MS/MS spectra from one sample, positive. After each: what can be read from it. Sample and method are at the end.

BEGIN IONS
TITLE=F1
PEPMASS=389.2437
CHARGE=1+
84.081 26 C5H10N+
86.097 56 C5H12N+
118.086 9 C5H12NO2+
129.102 100 C6H13N2O+
157.097 16 C7H13N2O2+
173.128 13 C8H17N2O2+
175.108 8 C7H15N2O3+
187.108 11 C8H15N2O3+
215.139 9 C10H19N2O3+
233.114 14
233.150 9 C10H21N2O4+
240.134 21
371.231 14
389.244 16 C22H33N2O4+ precursor
END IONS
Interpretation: Best formula C22H32N2O4 as [M+H]+; not identified further. Retention 1.7 min.

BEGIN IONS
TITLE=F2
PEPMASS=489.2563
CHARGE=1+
84.045 6 C4H6NO+
86.097 100 C5H12N+
102.055 14 C4H8NO2+
130.050 8 C5H8NO3+
148.060 51 C5H10NO4+
183.113 12 C9H15N2O2+
199.181 5 C11H23N2O+
201.123 15 C9H17N2O3+
215.139 57 C10H19N2O3+
229.118 9 C10H17N2O4+
243.134 88 C11H19N2O4+
247.129 74 C10H19N2O5+
342.203 11 C16H28N3O5+
489.254 4 C21H37N4O9+ precursor
END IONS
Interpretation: C21H37N4O9+; most likely C21H36N4O9 as [M+H]+. No structure assigned. Class: Polypeptides. Retention 1.7 min.

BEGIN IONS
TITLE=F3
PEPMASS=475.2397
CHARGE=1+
84.045 7 C4H6NO+
86.097 100 C5H12N+
148.061 27 C5H10NO4+
183.113 6 C9H15N2O2+
187.108 31 C8H15N2O3+
201.123 16 C9H17N2O3+
215.103 22 C9H15N2O4+
215.139 7 C10H19N2O3+
229.119 23 C10H17N2O4+
233.113 6 C9H17N2O5+
243.134 7 C11H19N2O4+
247.129 28 C10H19N2O5+
261.145 19 C11H21N2O5+
328.187 10 C15H26N3O5+
END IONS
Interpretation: C20H35N4O9+; most likely C20H34N4O9 as [M+H]+. No structure assigned. Retention 1.7 min.

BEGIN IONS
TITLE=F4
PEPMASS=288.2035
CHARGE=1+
84.081 3 C5H10N+
86.097 16 C5H12N+
112.087 7 C5H10N3+
116.071 3 C5H10NO2+
129.102 5 C6H13N2O+
130.065 3 C9H8N+
143.118 12 C7H15N2O+
157.109 4 C6H13N4O+
158.093 4 C6H12N3O2+
175.119 34 C6H15N4O2+
228.171 5 C11H22N3O2+ loss of CH4N2O
229.155 9 C11H21N2O3+ loss of CH5N3
271.176 21 C12H23N4O3+ loss of NH3
288.203 100 C12H26N5O3+ precursor
END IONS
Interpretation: Formula C12H25N5O3, ion [M+H]+. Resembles isoleucylarginine (O=C(O)C(CCCN=C(N)N)NC(=O)C(N)C(C)CC) but not peak for peak; possibly an isomer. Class: Organic acids and derivatives / Carboxylic acids and derivatives. Retention 1.8 min.

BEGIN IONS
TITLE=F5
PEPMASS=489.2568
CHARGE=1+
86.097 100 C5H12N+
102.055 9 C4H8NO2+
148.061 22 C5H10NO4+
183.113 8 C9H15N2O2+
199.180 18 C11H23N2O+
201.124 25 C9H17N2O3+
215.140 35 C10H19N2O3+
229.119 32 C10H17N2O4+
243.135 34 C11H19N2O4+
245.077 10 C9H13N2O6+
247.129 39 C10H19N2O5+
261.144 16 C11H21N2O5+
263.088 12 C9H15N2O7+
342.203 7 C16H28N3O5+
END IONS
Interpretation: C21H37N4O9+; most likely C21H36N4O9 as [M+H]+. No structure assigned. Class: Polypeptides. Retention 1.8 min.

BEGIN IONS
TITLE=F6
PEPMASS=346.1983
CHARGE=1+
86.097 84 C5H12N+
88.040 9 C3H6NO2+
127.087 9 C6H11N2O+
132.102 9 C6H14NO2+
141.102 7 C7H13N2O+
142.086 7 C7H12NO2+
144.066 13 C6H10NO3+
156.102 9 C8H14NO2+
157.134 19 C8H17N2O+
162.076 20 C6H12NO4+
187.108 79 C8H15N2O3+
201.123 100 C9H17N2O3+
215.104 12 C9H15N2O4+
229.119 20 C10H17N2O4+
END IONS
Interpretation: C15H28N3O6+; most likely C15H27N3O6 as [M+H]+. No structure assigned. Class: Polypeptides. Retention 1.9 min.
Candidates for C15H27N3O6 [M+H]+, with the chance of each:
  6% Val-Asp-Ile, CCC(C)C(NC(=O)C(CC(=O)O)NC(=O)C(N)C(C)C)C(=O)O
  4% Asp-Val-Ile, CCC(C)C(NC(=O)C(NC(=O)C(N)CC(=O)O)C(C)C)C(=O)O
  4% Leu-Asp-Val, CC(C)CC(N)C(=O)NC(CC(=O)O)C(=O)NC(C(=O)O)C(C)C
  3% Val-Asp-Leu, CC(C)CC(NC(=O)C(CC(=O)O)NC(=O)C(N)C(C)C)C(=O)O
  3% Asp-Val-Leu, CC(C)CC(NC(=O)C(NC(=O)C(N)CC(=O)O)C(C)C)C(=O)O
  80% none of these

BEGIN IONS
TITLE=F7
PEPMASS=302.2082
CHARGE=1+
84.081 5 C5H10N+
86.097 63 C5H12N+
118.086 6 C5H12NO2+
129.102 7 C6H13N2O+
132.102 10 C6H14NO2+
143.118 100 C7H15N2O+
157.134 27 C8H17N2O+
171.113 32 C8H15N2O2+
185.129 17 C9H17N2O2+
189.123 8 C8H17N2O3+
END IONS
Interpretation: C14H28N3O4+; most likely C14H27N3O4 as [M+H]+. No structure assigned. Retention 1.9 min.
Candidates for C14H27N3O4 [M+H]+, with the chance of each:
  9% Ala-Val-Leu, CC(C)CC(NC(=O)C(NC(=O)C(C)N)C(C)C)C(=O)O
  6% Ala-Val-Ile, CCC(C)C(NC(=O)C(NC(=O)C(C)N)C(C)C)C(=O)O
  85% none of these

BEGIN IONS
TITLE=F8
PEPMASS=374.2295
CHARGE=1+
84.045 9 C4H6NO+
86.097 100 C5H12N+
102.055 4 C4H8NO2+
144.066 28 C6H10NO3+
162.076 70 C6H12NO4+
185.165 73 C10H21N2O+
213.160 28 C11H21N2O2+
261.145 18 C11H21N2O5+
END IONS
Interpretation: C17H32N3O6+; most likely C17H31N3O6 as [M+H]+. No structure assigned. Retention 2.0 min.

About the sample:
Source: Bacillus subtilis
Instrument: Q Exactive
Data set: Bacillus-Fungus interaction IV
